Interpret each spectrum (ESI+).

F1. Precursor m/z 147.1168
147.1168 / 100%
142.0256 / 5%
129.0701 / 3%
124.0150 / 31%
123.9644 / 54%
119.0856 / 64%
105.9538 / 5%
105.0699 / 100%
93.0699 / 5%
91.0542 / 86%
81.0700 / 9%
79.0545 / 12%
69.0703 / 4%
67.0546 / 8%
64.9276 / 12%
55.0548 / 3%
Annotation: Peaks explained: 119.0856 C9H11+, 105.0699 C8H9+, 91.0542 C7H7+, 81.0700 C6H9+, 79.0545 C6H7+, 67.0546 C5H7+. Ion formula C11H15+; adduct and structure open. (p = 1.00). Eluted at 6.6 min.

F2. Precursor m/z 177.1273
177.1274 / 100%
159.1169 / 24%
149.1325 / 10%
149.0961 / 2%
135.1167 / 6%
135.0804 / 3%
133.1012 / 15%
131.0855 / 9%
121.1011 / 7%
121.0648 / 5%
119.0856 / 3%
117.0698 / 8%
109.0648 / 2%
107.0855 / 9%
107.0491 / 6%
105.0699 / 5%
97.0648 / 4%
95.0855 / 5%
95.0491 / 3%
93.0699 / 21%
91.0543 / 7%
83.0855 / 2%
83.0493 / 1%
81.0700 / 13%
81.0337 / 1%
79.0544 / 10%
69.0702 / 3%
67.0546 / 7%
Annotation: Ion formula C12H17O+; adduct and structure open. (p = 1.00). Eluted at 6.6 min.

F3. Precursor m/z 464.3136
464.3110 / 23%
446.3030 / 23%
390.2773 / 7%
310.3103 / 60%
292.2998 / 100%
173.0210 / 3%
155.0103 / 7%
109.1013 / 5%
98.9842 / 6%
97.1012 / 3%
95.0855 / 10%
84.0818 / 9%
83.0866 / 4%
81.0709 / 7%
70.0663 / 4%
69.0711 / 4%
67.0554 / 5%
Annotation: C23H47NO6P+; most likely C23H46NO6P as [M+H]+. No structure assigned. Class: Glycerophospholipids. (p = 0.97). Eluted at 6.5 min.
Chance of each structure for C23H46NO6P [M+H]+: CCCCCC=CCC=CCCCCCCCCNCCOP(=O)(O)OCC(O)CO (in silico) 0.13 | something else 0.87

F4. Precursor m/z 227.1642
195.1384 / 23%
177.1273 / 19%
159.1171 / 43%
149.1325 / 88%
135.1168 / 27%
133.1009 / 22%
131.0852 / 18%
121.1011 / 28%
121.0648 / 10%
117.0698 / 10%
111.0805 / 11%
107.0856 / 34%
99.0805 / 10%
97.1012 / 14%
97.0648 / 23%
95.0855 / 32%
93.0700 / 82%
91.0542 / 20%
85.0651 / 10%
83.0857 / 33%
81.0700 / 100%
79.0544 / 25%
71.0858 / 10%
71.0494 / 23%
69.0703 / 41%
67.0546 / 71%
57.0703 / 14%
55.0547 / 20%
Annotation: C13H23O3+; most likely C13H22O3 as [M+H]+. No structure assigned. Class: Fatty Acyls. (p = 0.78). Eluted at 6.5 min.

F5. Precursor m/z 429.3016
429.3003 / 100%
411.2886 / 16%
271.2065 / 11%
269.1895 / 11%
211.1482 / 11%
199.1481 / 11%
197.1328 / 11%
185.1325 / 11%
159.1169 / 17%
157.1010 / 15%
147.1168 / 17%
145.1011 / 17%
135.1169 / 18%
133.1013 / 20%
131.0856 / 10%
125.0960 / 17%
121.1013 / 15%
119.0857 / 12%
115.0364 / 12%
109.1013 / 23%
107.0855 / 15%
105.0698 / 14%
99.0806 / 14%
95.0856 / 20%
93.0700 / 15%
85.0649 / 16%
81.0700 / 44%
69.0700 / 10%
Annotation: Best ion formula, uncertain: C27H41O4+. This ion alone may not settle the call. (p = 0.56). Eluted at 6.7 min.

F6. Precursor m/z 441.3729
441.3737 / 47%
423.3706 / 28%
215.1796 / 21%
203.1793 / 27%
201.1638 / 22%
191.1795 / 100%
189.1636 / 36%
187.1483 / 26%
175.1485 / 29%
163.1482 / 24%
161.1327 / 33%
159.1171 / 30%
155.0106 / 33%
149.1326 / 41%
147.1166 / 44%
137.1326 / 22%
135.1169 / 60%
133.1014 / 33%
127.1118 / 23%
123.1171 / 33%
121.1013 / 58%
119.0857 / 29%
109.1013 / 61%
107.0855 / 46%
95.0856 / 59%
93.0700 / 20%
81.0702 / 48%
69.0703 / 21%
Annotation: Peaks explained: 191.1795 C14H23+, 147.1166 C11H15+, 109.1013 C8H13+, 107.0855 C8H11+, 95.0856 C7H11+, 81.0702 C6H9+. Ion formula C30H49O2+; adduct and structure open. Class: Prenol lipids. (p = 1.00). Eluted at 6.6 min.
Chance of each structure for C30H48O2 [M+H]+: allobetulone, CC1(C)CCC23CCC4(C)C(CCC5C6(C)CCC(=O)C(C)(C)C6CCC54C)C2C1OC3 0.08 | Betulinaldehyde, C=C(C)C1CCC2(C=O)CCC3(C)C(CCC4C5(C)CCC(O)C(C)(C)C5CCC43C)C12 0.04 | CC1(C)CCC23CCC4(C)C(CCC5C6(C)C(=O)CCC(C)(C)C6CCC54C)C2C1OC3 0.04 | C=C(C=O)C1CCC2(C)CCC3(C)C(CCC4C5(C)CCC(O)C(C)(C)C5CCC43C)C12 0.03 | something else 0.81

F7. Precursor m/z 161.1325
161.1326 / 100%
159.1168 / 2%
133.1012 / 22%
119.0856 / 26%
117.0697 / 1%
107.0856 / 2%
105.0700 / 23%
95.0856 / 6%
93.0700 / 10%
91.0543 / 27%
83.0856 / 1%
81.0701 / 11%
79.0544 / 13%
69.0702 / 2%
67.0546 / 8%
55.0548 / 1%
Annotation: Ion formula C12H17+; adduct and structure open. (p = 0.99). Eluted at 6.5 min.

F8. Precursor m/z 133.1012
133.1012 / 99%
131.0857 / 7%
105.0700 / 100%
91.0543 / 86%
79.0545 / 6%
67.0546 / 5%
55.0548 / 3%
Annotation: Ion formula C10H13+; adduct and structure open. (p = 1.00). Eluted at 6.6 min.

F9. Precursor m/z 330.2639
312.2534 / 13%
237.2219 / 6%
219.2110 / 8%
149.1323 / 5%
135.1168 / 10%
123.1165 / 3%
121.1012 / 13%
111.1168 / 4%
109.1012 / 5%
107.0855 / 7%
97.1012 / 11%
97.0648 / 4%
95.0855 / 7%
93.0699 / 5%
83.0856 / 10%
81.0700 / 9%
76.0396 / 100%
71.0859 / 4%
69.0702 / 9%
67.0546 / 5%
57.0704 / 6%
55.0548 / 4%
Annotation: Neutral formula C18H35NO4 ([M+H]+); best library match 3-hydroxyhexadecanoyl glycine, SMILES CCCCCCCCCCCCCC(O)CC(=O)NCC(=O)O. Chain, branch and double-bond positions are not determined. Compound class: Organic acids and derivatives > Carboxylic acids and derivatives. Eluted at 6.5 min.

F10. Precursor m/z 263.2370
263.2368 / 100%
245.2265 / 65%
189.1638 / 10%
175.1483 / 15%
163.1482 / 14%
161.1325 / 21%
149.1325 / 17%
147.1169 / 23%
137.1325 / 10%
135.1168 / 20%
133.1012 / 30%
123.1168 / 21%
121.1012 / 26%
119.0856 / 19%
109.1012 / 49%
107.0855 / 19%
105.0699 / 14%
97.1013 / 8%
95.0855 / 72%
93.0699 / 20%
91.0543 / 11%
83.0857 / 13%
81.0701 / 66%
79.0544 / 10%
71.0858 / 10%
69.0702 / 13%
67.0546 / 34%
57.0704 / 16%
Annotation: Ion formula C18H31O+; adduct and structure open. Class: Fatty Acyls. (p = 1.00). Eluted at 6.6 min.

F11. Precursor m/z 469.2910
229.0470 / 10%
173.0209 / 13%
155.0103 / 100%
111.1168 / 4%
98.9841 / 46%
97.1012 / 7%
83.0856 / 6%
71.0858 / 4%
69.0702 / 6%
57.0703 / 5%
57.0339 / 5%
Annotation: Lipid LPG O-16:1 (C22H45O8P, [M+H]+); chains and positions are not fixed. (p = 0.93). Eluted at 6.4 min.

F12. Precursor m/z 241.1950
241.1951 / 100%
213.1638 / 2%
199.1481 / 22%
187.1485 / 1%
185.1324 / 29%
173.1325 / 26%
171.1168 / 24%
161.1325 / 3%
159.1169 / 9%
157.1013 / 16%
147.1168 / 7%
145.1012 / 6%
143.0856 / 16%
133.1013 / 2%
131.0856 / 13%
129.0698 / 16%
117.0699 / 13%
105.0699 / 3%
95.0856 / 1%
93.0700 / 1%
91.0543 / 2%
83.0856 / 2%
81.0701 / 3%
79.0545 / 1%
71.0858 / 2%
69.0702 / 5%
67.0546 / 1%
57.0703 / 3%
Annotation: Fragments: 185.1324 C14H17+, 173.1325 C13H17+. Ion formula C18H25+; adduct and structure open. (p = 0.99). Eluted at 6.5 min.

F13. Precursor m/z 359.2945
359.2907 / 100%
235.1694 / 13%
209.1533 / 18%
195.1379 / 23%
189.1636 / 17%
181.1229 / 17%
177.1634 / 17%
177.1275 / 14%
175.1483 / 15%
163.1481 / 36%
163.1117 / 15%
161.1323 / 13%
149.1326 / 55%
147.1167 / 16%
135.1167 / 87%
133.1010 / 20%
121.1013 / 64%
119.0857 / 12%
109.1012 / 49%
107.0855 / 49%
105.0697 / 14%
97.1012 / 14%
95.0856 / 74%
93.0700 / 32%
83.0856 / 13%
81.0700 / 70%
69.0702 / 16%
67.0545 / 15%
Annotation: Assigned ions: 95.0856 C7H11+, 81.0700 C6H9+. [M+H-H2O]+, C24H40O3, CC(CCC(=O)O)C1CCC2C3CCC4CC(O)CCC4(C)C3CCC12C, Lithocholic acid [level 2]. Belongs to Lipids and lipid-like molecules > Steroids and steroid derivatives. Eluted at 6.7 min.

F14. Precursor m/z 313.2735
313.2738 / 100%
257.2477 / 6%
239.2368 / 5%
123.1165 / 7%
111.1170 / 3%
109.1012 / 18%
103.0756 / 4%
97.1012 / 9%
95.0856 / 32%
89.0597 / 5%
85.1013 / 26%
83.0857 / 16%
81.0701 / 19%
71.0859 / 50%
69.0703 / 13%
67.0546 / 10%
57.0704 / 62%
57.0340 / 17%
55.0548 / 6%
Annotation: Peaks explained: 71.0859 C5H11+, 57.0704 C4H9+. Ion formula C19H37O3+; adduct and structure open. Class: Glycerolipids. (p = 1.00). Eluted at 6.6 min.

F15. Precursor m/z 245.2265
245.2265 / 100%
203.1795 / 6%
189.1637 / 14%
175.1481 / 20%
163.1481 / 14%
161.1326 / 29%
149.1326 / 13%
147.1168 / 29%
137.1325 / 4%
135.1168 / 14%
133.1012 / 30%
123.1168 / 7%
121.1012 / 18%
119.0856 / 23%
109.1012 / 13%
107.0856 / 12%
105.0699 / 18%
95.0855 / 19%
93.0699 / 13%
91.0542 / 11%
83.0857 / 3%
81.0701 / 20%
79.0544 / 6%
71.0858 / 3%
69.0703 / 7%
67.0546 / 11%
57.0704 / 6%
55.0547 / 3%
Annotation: Ion formula C18H29+; adduct and structure open. (p = 1.00). Eluted at 6.6 min.

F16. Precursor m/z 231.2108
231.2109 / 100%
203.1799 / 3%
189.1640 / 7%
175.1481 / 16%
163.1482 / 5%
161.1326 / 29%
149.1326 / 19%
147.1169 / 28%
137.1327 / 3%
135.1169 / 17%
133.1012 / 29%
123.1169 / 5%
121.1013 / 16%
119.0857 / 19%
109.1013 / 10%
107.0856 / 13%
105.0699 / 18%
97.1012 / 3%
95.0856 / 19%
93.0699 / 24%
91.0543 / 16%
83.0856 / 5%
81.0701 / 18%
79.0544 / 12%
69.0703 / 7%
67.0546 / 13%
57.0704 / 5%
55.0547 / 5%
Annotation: Ion formula C17H27+; adduct and structure open. (p = 1.00). Eluted at 6.6 min.

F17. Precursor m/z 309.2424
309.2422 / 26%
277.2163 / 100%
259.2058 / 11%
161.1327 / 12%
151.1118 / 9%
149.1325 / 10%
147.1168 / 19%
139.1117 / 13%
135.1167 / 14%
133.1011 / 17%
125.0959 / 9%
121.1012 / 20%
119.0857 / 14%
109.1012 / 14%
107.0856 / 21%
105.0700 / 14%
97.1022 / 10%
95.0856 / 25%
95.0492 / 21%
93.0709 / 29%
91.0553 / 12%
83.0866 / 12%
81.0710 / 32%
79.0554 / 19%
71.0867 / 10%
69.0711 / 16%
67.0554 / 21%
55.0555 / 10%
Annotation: Fragments: 277.2163 C18H29O2+, 95.0856 C7H11+. Ion formula C19H33O3+; adduct and structure open. Class: Fatty Acyls. (p = 1.00). Eluted at 6.6 min.

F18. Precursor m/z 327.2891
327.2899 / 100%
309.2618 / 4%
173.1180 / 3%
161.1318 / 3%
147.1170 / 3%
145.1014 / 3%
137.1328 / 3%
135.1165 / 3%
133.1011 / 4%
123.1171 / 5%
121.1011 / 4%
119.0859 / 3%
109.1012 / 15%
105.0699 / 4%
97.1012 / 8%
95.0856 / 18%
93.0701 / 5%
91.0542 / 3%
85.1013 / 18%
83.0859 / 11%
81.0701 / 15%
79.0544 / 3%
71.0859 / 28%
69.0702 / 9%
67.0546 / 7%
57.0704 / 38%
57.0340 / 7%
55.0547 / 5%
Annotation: Ion formula C20H39O3+; adduct and structure open. Class: Glycerolipids. (p = 1.00). Eluted at 6.7 min.

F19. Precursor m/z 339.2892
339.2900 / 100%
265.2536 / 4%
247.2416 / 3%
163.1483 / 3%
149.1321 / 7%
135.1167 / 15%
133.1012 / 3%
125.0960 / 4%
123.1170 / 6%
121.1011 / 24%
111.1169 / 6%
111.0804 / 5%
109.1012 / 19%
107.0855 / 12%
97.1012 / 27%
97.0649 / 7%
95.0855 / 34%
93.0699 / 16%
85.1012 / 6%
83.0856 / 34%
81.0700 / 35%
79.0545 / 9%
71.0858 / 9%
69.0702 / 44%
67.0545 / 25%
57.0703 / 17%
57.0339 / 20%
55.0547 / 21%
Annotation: Ion formula C21H39O3+; adduct and structure open. Class: Glycerolipids. (p = 1.00). Eluted at 6.4 min.

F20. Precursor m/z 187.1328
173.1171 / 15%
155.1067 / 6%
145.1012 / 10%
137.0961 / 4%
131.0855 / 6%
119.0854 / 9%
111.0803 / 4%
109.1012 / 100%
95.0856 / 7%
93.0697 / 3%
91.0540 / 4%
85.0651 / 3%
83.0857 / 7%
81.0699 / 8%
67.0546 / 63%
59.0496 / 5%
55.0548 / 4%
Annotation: Main product ions: 173.1171 C9H17O3+, 119.0854 C9H11+, 109.1012 C8H13+, 95.0856 C7H11+, 81.0699 C6H9+, 67.0546 C5H7+. C10H19O3+; most likely C10H18O3 as [M+H]+. No structure assigned. (p = 0.99). Eluted at 6.5 min.
Chance of each structure for C10H18O3 [M+H]+: Methyl 9-oxononanoate, COC(=O)CCCCCCCC=O 0.22 | something else 0.78

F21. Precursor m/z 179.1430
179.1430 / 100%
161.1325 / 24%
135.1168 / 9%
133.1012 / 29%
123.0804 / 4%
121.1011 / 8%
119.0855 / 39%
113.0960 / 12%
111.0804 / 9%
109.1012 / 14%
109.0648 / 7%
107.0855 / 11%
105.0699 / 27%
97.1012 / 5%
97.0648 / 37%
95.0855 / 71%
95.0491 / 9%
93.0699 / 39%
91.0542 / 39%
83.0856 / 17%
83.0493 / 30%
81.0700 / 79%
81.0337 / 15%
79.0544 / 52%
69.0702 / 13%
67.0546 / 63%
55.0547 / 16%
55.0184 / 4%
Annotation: Ion formula C12H19O+; adduct and structure open. (p = 1.00). Eluted at 6.5 min.

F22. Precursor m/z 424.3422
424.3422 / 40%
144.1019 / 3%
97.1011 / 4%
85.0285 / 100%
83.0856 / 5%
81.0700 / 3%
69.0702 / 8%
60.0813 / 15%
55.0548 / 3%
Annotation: Ion formula C25H46NO4+; adduct and structure open. Class: Fatty Acyls. (p = 1.00). Eluted at 6.6 min.

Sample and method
Source given for the study: environmental samples
Acquired on: Q Exactive
Preparation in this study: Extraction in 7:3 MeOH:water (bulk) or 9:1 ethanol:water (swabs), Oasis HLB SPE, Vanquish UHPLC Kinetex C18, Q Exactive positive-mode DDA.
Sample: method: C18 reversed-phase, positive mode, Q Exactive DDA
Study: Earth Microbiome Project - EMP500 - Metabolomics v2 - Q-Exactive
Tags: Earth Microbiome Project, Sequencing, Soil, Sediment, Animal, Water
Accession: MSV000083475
